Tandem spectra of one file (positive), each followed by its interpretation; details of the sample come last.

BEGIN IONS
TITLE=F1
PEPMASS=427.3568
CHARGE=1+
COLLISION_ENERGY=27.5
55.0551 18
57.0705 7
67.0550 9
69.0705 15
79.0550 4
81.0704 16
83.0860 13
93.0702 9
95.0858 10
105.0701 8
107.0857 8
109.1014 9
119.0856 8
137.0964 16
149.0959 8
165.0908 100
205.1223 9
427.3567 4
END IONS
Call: Composition C29H47O2+; not identified further. Class: Prenol lipids.
Peak formulas, by exact mass: 55.0551 C4H7+; 57.0705 C4H9+; 67.0550 C5H7+; 69.0705 C5H9+; 81.0704 C6H9+; 83.0860 C6H11+; 93.0702 C7H9+; 95.0858 C7H11+; 105.0701 C8H9+; 107.0857 C8H11+; 109.1014 C8H13+; 119.0856 C9H11+; 137.0964 C9H13O+; 149.0959 C10H13O+; 165.0908 C10H13O2+; 205.1223 C13H17O2+; 427.3567 C29H47O2+ precursor

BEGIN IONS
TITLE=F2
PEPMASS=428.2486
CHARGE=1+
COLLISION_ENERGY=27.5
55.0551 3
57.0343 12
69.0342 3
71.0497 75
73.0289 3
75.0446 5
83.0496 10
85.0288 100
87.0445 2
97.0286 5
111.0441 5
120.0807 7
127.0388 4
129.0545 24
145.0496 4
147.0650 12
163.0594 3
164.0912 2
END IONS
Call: Likely formula C18H34O10 ([M+NH4]+, ion C18H38NO10+). Class: Fatty Acyls.
Peak formulas, by exact mass: 57.0343 C3H5O+; 71.0497 C4H7O+; 75.0446 C3H7O2+; 83.0496 C5H7O+; 85.0288 C4H5O2+; 97.0286 C5H5O2+; 111.0441 C6H7O2+; 127.0388 C6H7O3+; 129.0545 C6H9O3+; 145.0496 C6H9O4+; 147.0650 C6H11O4+
Structure candidates for C18H34O10 [M+NH4]+, most likely first: 6% CCCCCCOC1OC(COC2OC(C)C(O)C(O)C2O)C(O)C(O)C1O (in silico); 4% CCCCCCOC1OC(CO)C(O)C(O)C1OC1OC(C)C(O)C(O)C1O; 90% not listed

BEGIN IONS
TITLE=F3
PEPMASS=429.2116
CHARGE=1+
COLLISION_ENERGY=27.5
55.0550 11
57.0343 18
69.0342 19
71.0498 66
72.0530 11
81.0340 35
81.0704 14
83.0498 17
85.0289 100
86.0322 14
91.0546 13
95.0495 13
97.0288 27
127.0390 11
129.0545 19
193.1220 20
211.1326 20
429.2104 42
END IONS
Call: Composition C21H33O9+; not identified further.
Peak formulas, by exact mass: 55.0550 C4H7+; 57.0343 C3H5O+; 69.0342 C4H5O+; 71.0498 C4H7O+; 81.0340 C5H5O+; 81.0704 C6H9+; 83.0498 C5H7O+; 85.0289 C4H5O2+; 91.0546 C7H7+; 95.0495 C6H7O+; 97.0288 C5H5O2+; 127.0390 C6H7O3+; 129.0545 C6H9O3+; 193.1220 C12H17O2+; 211.1326 C12H19O3+; 429.2104 C21H33O9+ precursor

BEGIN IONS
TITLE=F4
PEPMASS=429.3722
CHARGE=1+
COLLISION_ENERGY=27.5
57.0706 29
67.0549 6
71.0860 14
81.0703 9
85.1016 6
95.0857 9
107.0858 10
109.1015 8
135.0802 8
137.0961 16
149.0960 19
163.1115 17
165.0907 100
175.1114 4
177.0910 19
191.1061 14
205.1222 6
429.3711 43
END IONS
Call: Composition C29H49O2+; not identified further. Class: Prenol lipids.
Peak formulas, by exact mass: 57.0706 C4H9+; 67.0549 C5H7+; 71.0860 C5H11+; 81.0703 C6H9+; 85.1016 C6H13+; 95.0857 C7H11+; 107.0858 C8H11+; 109.1015 C8H13+; 135.0802 C9H11O+; 137.0961 C9H13O+; 149.0960 C10H13O+; 163.1115 C11H15O+; 165.0907 C10H13O2+; 177.0910 C11H13O2+; 191.1061 C12H15O2+; 205.1222 C13H17O2+; 429.3711 C29H49O2+ precursor

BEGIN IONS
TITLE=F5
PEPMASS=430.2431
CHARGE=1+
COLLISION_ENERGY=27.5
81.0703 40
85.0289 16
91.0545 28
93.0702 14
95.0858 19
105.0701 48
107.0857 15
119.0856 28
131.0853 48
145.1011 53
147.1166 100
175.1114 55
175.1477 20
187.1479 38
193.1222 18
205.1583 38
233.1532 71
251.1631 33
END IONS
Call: Likely formula C21H32O8 ([M+NH4]+, ion C21H36NO8+).
Peak formulas, by exact mass: 81.0703 C6H9+; 85.0289 C4H5O2+; 91.0545 C7H7+; 93.0702 C7H9+; 95.0858 C7H11+; 105.0701 C8H9+; 107.0857 C8H11+; 119.0856 C9H11+; 131.0853 C10H11+; 145.1011 C11H13+; 147.1166 C11H15+; 175.1114 C12H15O+; 175.1477 C13H19+; 187.1479 C14H19+; 193.1222 C12H17O2+; 205.1583 C14H21O+; 233.1532 C15H21O2+

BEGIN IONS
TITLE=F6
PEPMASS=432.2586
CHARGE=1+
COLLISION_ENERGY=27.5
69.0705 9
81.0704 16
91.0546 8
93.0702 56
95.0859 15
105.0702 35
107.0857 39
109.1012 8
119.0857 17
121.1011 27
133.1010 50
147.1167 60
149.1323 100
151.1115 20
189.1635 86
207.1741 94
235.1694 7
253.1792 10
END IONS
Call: Likely formula C21H34O8 ([M+NH4]+, ion C21H38NO8+). Class: Prenol lipids.
Peak formulas, by exact mass: 69.0705 C5H9+; 81.0704 C6H9+; 91.0546 C7H7+; 93.0702 C7H9+; 95.0859 C7H11+; 105.0702 C8H9+; 107.0857 C8H11+; 109.1012 C8H13+; 119.0857 C9H11+; 121.1011 C9H13+; 133.1010 C10H13+; 147.1167 C11H15+; 149.1323 C11H17+; 151.1115 C10H15O+; 189.1635 C14H21+; 207.1741 C14H23O+; 235.1694 C15H23O2+; 253.1792 C15H25O3+

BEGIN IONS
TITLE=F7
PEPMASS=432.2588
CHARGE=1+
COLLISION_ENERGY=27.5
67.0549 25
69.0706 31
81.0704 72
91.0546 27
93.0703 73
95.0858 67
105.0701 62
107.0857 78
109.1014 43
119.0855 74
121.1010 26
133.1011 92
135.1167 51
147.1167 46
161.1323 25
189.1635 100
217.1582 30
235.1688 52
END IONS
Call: Likely formula C21H34O8 ([M+NH4]+, ion C21H38NO8+). Class: Prenol lipids.
Peak formulas, by exact mass: 67.0549 C5H7+; 69.0706 C5H9+; 81.0704 C6H9+; 91.0546 C7H7+; 93.0703 C7H9+; 95.0858 C7H11+; 105.0701 C8H9+; 107.0857 C8H11+; 109.1014 C8H13+; 119.0855 C9H11+; 121.1010 C9H13+; 133.1011 C10H13+; 135.1167 C10H15+; 147.1167 C11H15+; 161.1323 C12H17+; 189.1635 C14H21+; 217.1582 C15H21O+; 235.1688 C15H23O2+

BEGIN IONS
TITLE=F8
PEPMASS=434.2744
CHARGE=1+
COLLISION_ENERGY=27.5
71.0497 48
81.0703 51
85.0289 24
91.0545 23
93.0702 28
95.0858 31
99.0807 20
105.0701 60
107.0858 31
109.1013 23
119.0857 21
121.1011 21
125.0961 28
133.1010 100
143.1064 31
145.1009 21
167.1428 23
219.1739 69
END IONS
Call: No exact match. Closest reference: a known compound, CC(=O)CCC1=C(C)C(OC2OC(CO)C(O)C(O)C2O)C(O)CC1(C)C ([M+NH4]+ 406.2435), shifted by +28.0313 (+C2H4). That gives C21H36O8 ([M+NH4]+). The formula is firmer than the structure.
Peak formulas, by exact mass: 71.0497 C4H7O+; 81.0703 C6H9+; 85.0289 C4H5O2+; 91.0545 C7H7+; 93.0702 C7H9+; 95.0858 C7H11+; 99.0807 C6H11O+; 105.0701 C8H9+; 107.0858 C8H11+; 109.1013 C8H13+; 119.0857 C9H11+; 121.1011 C9H13+; 125.0961 C8H13O+; 133.1010 C10H13+; 145.1009 C11H13+; 219.1739 C15H23O+

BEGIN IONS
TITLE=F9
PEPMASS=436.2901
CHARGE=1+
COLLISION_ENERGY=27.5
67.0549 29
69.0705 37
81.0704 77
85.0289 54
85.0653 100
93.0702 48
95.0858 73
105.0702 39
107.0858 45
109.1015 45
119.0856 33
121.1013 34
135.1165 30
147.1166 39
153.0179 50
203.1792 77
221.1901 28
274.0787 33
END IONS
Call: Likely formula C21H38O8 ([M+NH4]+, ion C21H42NO8+).
Peak formulas, by exact mass: 67.0549 C5H7+; 69.0705 C5H9+; 81.0704 C6H9+; 85.0289 C4H5O2+; 85.0653 C5H9O+; 93.0702 C7H9+; 95.0858 C7H11+; 105.0702 C8H9+; 107.0858 C8H11+; 109.1015 C8H13+; 119.0856 C9H11+; 121.1013 C9H13+; 135.1165 C10H15+; 147.1166 C11H15+; 153.0179 C7H5O4+; 203.1792 C15H23+; 221.1901 C15H25O+

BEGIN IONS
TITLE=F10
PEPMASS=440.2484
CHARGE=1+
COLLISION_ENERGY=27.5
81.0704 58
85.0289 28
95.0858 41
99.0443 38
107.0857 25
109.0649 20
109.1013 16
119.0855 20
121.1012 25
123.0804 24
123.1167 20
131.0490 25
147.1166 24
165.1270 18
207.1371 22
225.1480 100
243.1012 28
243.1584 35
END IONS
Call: Likely formula C19H34O10 ([M+NH4]+, ion C19H38NO10+).
Peak formulas, by exact mass: 81.0704 C6H9+; 85.0289 C4H5O2+; 95.0858 C7H11+; 99.0443 C5H7O2+; 107.0857 C8H11+; 109.0649 C7H9O+; 109.1013 C8H13+; 119.0855 C9H11+; 121.1012 C9H13+; 123.0804 C8H11O+; 123.1167 C9H15+; 131.0490 C9H7O+; 147.1166 C11H15+; 165.1270 C11H17O+; 225.1480 C13H21O3+; 243.1584 C13H23O4+

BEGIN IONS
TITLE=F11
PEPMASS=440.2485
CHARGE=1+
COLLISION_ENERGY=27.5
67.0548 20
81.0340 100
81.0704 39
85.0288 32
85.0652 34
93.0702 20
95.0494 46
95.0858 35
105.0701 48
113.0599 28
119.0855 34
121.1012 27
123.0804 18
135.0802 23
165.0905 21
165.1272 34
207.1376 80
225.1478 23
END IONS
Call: Likely formula C19H34O10 ([M+NH4]+, ion C19H38NO10+).
Peak formulas, by exact mass: 67.0548 C5H7+; 81.0340 C5H5O+; 81.0704 C6H9+; 85.0288 C4H5O2+; 85.0652 C5H9O+; 93.0702 C7H9+; 95.0494 C6H7O+; 95.0858 C7H11+; 105.0701 C8H9+; 113.0599 C6H9O2+; 119.0855 C9H11+; 121.1012 C9H13+; 123.0804 C8H11O+; 135.0802 C9H11O+; 165.0905 C10H13O2+; 165.1272 C11H17O+; 207.1376 C13H19O2+; 225.1478 C13H21O3+

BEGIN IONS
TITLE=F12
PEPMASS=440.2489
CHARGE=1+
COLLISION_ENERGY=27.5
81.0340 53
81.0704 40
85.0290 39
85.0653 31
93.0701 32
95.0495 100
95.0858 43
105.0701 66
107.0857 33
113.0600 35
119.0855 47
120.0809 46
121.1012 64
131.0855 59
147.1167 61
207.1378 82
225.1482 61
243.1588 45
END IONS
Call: Composition C19H38NO10+; not identified further.
Peak formulas, by exact mass: 81.0340 C5H5O+; 81.0704 C6H9+; 85.0290 C4H5O2+; 85.0653 C5H9O+; 93.0701 C7H9+; 95.0495 C6H7O+; 95.0858 C7H11+; 105.0701 C8H9+; 107.0857 C8H11+; 113.0600 C6H9O2+; 119.0855 C9H11+; 121.1012 C9H13+; 131.0855 C10H11+; 147.1167 C11H15+; 207.1378 C13H19O2+; 225.1482 C13H21O3+; 243.1588 C13H23O4+

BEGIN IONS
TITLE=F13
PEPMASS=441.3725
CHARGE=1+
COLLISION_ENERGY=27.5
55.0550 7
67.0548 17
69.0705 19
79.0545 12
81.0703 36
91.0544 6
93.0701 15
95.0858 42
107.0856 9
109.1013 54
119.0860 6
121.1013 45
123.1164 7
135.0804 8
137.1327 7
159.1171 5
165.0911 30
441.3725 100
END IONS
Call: Composition C30H49O2+; not identified further.
Peak formulas, by exact mass: 55.0550 C4H7+; 67.0548 C5H7+; 69.0705 C5H9+; 79.0545 C6H7+; 81.0703 C6H9+; 91.0544 C7H7+; 93.0701 C7H9+; 95.0858 C7H11+; 107.0856 C8H11+; 109.1013 C8H13+; 119.0860 C9H11+; 121.1013 C9H13+; 123.1164 C9H15+; 135.0804 C9H11O+; 137.1327 C10H17+; 159.1171 C12H15+; 165.0911 C10H13O2+; 441.3725 C30H49O2+ precursor

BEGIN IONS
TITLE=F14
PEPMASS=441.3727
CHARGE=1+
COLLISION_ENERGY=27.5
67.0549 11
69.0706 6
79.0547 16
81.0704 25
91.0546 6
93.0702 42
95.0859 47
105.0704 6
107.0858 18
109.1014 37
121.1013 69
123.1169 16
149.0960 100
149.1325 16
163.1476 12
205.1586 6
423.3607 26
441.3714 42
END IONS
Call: Composition C30H49O2+; not identified further.
Peak formulas, by exact mass: 67.0549 C5H7+; 69.0706 C5H9+; 79.0547 C6H7+; 81.0704 C6H9+; 91.0546 C7H7+; 93.0702 C7H9+; 95.0859 C7H11+; 105.0704 C8H9+; 107.0858 C8H11+; 109.1014 C8H13+; 121.1013 C9H13+; 123.1169 C9H15+; 149.0960 C10H13O+; 149.1325 C11H17+; 163.1476 C12H19+; 205.1586 C14H21O+; 423.3607 C30H47O+ (loss of H2O); 441.3714 C30H49O2+ precursor

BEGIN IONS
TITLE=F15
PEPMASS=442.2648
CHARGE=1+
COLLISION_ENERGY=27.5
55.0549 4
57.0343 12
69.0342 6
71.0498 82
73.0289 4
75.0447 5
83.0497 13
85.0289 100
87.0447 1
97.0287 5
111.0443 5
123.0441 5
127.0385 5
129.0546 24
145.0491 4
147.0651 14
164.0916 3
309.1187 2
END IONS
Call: Likely formula C19H36O10 ([M+NH4]+, ion C19H40NO10+). Class: Fatty Acyls.
Peak formulas, by exact mass: 57.0343 C3H5O+; 69.0342 C4H5O+; 71.0498 C4H7O+; 73.0289 C3H5O2+; 75.0447 C3H7O2+; 83.0497 C5H7O+; 85.0289 C4H5O2+; 97.0287 C5H5O2+; 111.0443 C6H7O2+; 123.0441 C7H7O2+; 127.0385 C6H7O3+; 129.0546 C6H9O3+; 145.0491 C6H9O4+; 147.0651 C6H11O4+

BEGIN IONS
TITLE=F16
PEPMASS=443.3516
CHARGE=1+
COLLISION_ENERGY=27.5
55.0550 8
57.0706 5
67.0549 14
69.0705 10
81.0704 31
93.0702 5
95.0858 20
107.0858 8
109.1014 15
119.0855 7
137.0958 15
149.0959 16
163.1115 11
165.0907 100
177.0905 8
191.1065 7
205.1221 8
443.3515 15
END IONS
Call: Composition C29H47O3+; not identified further. Class: Prenol lipids.
Peak formulas, by exact mass: 55.0550 C4H7+; 57.0706 C4H9+; 67.0549 C5H7+; 69.0705 C5H9+; 81.0704 C6H9+; 93.0702 C7H9+; 95.0858 C7H11+; 107.0858 C8H11+; 109.1014 C8H13+; 119.0855 C9H11+; 137.0958 C9H13O+; 149.0959 C10H13O+; 163.1115 C11H15O+; 165.0907 C10H13O2+; 177.0905 C11H13O2+; 191.1065 C12H15O2+; 205.1221 C13H17O2+; 443.3515 C29H47O3+ precursor

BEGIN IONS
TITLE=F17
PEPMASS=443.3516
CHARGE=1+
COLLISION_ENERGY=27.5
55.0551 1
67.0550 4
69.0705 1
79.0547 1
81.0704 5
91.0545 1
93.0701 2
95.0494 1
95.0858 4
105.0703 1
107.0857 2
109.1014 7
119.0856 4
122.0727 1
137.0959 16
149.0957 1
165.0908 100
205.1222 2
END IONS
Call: Composition C29H47O3+; not identified further. Class: Prenol lipids.
Peak formulas, by exact mass: 67.0550 C5H7+; 81.0704 C6H9+; 109.1014 C8H13+; 119.0856 C9H11+; 137.0959 C9H13O+; 165.0908 C10H13O2+

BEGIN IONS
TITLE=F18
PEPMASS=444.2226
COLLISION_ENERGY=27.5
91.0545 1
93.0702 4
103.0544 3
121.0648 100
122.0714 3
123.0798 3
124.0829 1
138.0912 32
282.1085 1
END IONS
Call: No annotation.

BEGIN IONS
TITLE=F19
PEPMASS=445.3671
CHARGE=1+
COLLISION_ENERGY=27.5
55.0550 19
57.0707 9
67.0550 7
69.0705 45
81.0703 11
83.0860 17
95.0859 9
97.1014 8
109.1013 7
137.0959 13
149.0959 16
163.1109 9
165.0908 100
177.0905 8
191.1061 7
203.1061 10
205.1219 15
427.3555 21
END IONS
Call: Composition C29H49O3+; not identified further. Class: Prenol lipids.
Peak formulas, by exact mass: 55.0550 C4H7+; 57.0707 C4H9+; 67.0550 C5H7+; 69.0705 C5H9+; 81.0703 C6H9+; 83.0860 C6H11+; 95.0859 C7H11+; 97.1014 C7H13+; 109.1013 C8H13+; 137.0959 C9H13O+; 149.0959 C10H13O+; 163.1109 C11H15O+; 165.0908 C10H13O2+; 177.0905 C11H13O2+; 191.1061 C12H15O2+; 203.1061 C13H15O2+; 205.1219 C13H17O2+; 427.3555 C29H47O2+ (loss of H2O)

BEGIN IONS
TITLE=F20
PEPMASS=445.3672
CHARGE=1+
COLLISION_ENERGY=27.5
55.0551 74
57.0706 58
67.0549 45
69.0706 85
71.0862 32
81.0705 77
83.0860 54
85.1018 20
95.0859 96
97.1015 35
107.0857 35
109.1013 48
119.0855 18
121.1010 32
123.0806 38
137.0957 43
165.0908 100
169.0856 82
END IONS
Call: Composition C29H49O3+; not identified further.
Peak formulas, by exact mass: 55.0551 C4H7+; 57.0706 C4H9+; 67.0549 C5H7+; 69.0706 C5H9+; 71.0862 C5H11+; 81.0705 C6H9+; 83.0860 C6H11+; 85.1018 C6H13+; 95.0859 C7H11+; 97.1015 C7H13+; 107.0857 C8H11+; 109.1013 C8H13+; 119.0855 C9H11+; 121.1010 C9H13+; 123.0806 C8H11O+; 137.0957 C9H13O+; 165.0908 C10H13O2+; 169.0856 C9H13O3+

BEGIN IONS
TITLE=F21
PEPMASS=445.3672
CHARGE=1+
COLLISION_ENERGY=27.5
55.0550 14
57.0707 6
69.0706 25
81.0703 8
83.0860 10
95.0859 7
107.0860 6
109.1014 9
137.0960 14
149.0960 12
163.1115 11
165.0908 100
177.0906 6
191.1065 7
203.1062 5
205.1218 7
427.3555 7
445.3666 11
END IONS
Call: Composition C29H49O3+; not identified further. Class: Prenol lipids.
Peak formulas, by exact mass: 55.0550 C4H7+; 57.0707 C4H9+; 69.0706 C5H9+; 81.0703 C6H9+; 83.0860 C6H11+; 95.0859 C7H11+; 107.0860 C8H11+; 109.1014 C8H13+; 137.0960 C9H13O+; 149.0960 C10H13O+; 163.1115 C11H15O+; 165.0908 C10H13O2+; 177.0906 C11H13O2+; 191.1065 C12H15O2+; 203.1062 C13H15O2+; 205.1218 C13H17O2+; 427.3555 C29H47O2+ (loss of H2O); 445.3666 C29H49O3+ precursor

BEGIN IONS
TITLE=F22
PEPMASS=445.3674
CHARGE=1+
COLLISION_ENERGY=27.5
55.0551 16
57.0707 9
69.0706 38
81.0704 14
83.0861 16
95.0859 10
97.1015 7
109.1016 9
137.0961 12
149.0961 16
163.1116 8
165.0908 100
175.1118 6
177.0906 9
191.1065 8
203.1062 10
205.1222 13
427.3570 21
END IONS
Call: Composition C29H49O3+; not identified further. Class: Prenol lipids.
Peak formulas, by exact mass: 55.0551 C4H7+; 57.0707 C4H9+; 69.0706 C5H9+; 81.0704 C6H9+; 83.0861 C6H11+; 95.0859 C7H11+; 97.1015 C7H13+; 109.1016 C8H13+; 137.0961 C9H13O+; 149.0961 C10H13O+; 163.1116 C11H15O+; 165.0908 C10H13O2+; 175.1118 C12H15O+; 177.0906 C11H13O2+; 191.1065 C12H15O2+; 203.1062 C13H15O2+; 205.1222 C13H17O2+; 427.3570 C29H47O2+ (loss of H2O)

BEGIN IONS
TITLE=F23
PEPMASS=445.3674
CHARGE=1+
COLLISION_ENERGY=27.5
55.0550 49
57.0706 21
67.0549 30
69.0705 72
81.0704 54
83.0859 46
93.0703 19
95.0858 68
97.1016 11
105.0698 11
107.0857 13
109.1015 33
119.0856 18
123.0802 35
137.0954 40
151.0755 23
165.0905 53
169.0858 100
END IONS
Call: Composition C29H49O3+; not identified further. Class: Prenol lipids.
Peak formulas, by exact mass: 55.0550 C4H7+; 57.0706 C4H9+; 67.0549 C5H7+; 69.0705 C5H9+; 81.0704 C6H9+; 83.0859 C6H11+; 93.0703 C7H9+; 95.0858 C7H11+; 97.1016 C7H13+; 105.0698 C8H9+; 107.0857 C8H11+; 109.1015 C8H13+; 119.0856 C9H11+; 123.0802 C8H11O+; 137.0954 C9H13O+; 151.0755 C9H11O2+; 165.0905 C10H13O2+; 169.0858 C9H13O3+

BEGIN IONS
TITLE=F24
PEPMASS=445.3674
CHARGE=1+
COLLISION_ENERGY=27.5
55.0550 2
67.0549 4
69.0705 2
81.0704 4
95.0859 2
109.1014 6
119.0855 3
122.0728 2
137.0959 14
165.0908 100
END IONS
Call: Composition C29H49O3+; not identified further. Class: Prenol lipids.
Peak formulas, by exact mass: 109.1014 C8H13+; 137.0959 C9H13O+; 165.0908 C10H13O2+

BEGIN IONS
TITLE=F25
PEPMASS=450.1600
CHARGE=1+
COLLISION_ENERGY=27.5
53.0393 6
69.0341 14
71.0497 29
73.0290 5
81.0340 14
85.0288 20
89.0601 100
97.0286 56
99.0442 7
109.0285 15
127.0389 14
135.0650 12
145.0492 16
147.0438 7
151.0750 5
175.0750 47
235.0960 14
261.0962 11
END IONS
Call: Likely formula C18H24O12 ([M+NH4]+, ion C18H28NO12+). Class: Organooxygen compounds.
Peak formulas, by exact mass: 53.0393 C4H5+; 69.0341 C4H5O+; 71.0497 C4H7O+; 73.0290 C3H5O2+; 81.0340 C5H5O+; 85.0288 C4H5O2+; 89.0601 C4H9O2+; 97.0286 C5H5O2+; 99.0442 C5H7O2+; 109.0285 C6H5O2+; 127.0389 C6H7O3+; 135.0650 C5H11O4+; 145.0492 C6H9O4+; 147.0438 C9H7O2+; 151.0750 C9H11O2+; 175.0750 C11H11O2+; 235.0960 C13H15O4+; 261.0962 C11H17O7+

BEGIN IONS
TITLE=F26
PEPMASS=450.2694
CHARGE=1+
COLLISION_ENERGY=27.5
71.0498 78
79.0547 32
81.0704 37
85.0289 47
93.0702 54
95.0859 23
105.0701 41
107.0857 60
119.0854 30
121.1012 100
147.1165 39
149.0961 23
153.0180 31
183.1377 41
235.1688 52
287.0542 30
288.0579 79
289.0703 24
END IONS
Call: Likely formula C21H36O9 ([M+NH4]+, ion C21H40NO9+).
Peak formulas, by exact mass: 71.0498 C4H7O+; 79.0547 C6H7+; 81.0704 C6H9+; 85.0289 C4H5O2+; 93.0702 C7H9+; 95.0859 C7H11+; 105.0701 C8H9+; 107.0857 C8H11+; 119.0854 C9H11+; 121.1012 C9H13+; 147.1165 C11H15+; 149.0961 C10H13O+; 153.0180 C7H5O4+; 183.1377 C11H19O2+; 235.1688 C15H23O2+
Structure candidates for C21H36O9 [M+NH4]+, most likely first: 32% Glucosyl (2E,6E,10x)-10,11-dihydroxy-2,6-farnesadienoate, CC(=CC(=O)OC1OC(CO)C(O)C(O)C1O)CCC=C(C)CCC(O)C(C)(C)O; 68% not listed

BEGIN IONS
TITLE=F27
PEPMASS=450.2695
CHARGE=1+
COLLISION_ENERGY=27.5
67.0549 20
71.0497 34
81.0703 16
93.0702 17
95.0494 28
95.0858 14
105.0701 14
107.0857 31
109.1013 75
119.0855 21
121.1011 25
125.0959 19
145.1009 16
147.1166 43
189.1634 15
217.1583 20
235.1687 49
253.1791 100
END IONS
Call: Likely formula C21H36O9 ([M+NH4]+, ion C21H40NO9+).
Peak formulas, by exact mass: 67.0549 C5H7+; 71.0497 C4H7O+; 81.0703 C6H9+; 93.0702 C7H9+; 95.0494 C6H7O+; 95.0858 C7H11+; 105.0701 C8H9+; 107.0857 C8H11+; 109.1013 C8H13+; 119.0855 C9H11+; 121.1011 C9H13+; 125.0959 C8H13O+; 145.1009 C11H13+; 147.1166 C11H15+; 189.1634 C14H21+; 217.1583 C15H21O+; 235.1687 C15H23O2+; 253.1791 C15H25O3+
Structure candidates for C21H36O9 [M+NH4]+, most likely first: 26% Glucosyl (2E,6E,10x)-10,11-dihydroxy-2,6-farnesadienoate, CC(=CC(=O)OC1OC(CO)C(O)C(O)C1O)CCC=C(C)CCC(O)C(C)(C)O; 74% not listed

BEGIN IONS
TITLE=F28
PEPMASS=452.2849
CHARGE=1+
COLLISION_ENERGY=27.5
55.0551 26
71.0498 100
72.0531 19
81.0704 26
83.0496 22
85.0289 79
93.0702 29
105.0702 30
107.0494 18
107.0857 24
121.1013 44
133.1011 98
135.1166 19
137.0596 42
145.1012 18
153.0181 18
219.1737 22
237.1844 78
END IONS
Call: Likely formula C21H38O9 ([M+NH4]+, ion C21H42NO9+). Class: Prenol lipids.
Peak formulas, by exact mass: 55.0551 C4H7+; 71.0498 C4H7O+; 81.0704 C6H9+; 83.0496 C5H7O+; 85.0289 C4H5O2+; 93.0702 C7H9+; 105.0702 C8H9+; 107.0494 C7H7O+; 107.0857 C8H11+; 121.1013 C9H13+; 133.1011 C10H13+; 135.1166 C10H15+; 137.0596 C8H9O2+; 145.1012 C11H13+; 153.0181 C7H5O4+; 219.1737 C15H23O+; 237.1844 C15H25O2+

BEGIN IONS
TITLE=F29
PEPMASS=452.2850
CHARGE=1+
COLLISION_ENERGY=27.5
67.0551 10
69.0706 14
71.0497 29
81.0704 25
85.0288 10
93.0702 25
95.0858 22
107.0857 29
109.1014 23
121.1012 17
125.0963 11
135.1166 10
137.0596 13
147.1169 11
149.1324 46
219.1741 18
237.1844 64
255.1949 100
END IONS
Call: Likely formula C21H38O9 ([M+NH4]+, ion C21H42NO9+).
Peak formulas, by exact mass: 67.0551 C5H7+; 69.0706 C5H9+; 71.0497 C4H7O+; 81.0704 C6H9+; 85.0288 C4H5O2+; 93.0702 C7H9+; 95.0858 C7H11+; 107.0857 C8H11+; 109.1014 C8H13+; 121.1012 C9H13+; 125.0963 C8H13O+; 135.1166 C10H15+; 137.0596 C8H9O2+; 147.1169 C11H15+; 149.1324 C11H17+; 219.1741 C15H23O+; 237.1844 C15H25O2+; 255.1949 C15H27O3+

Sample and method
Organism listed for the study: Cercis glabra
Instrument: Q Exactive
Dataset: Reference metabolome of Cercis glabra, several tissues, redundant spectra removed
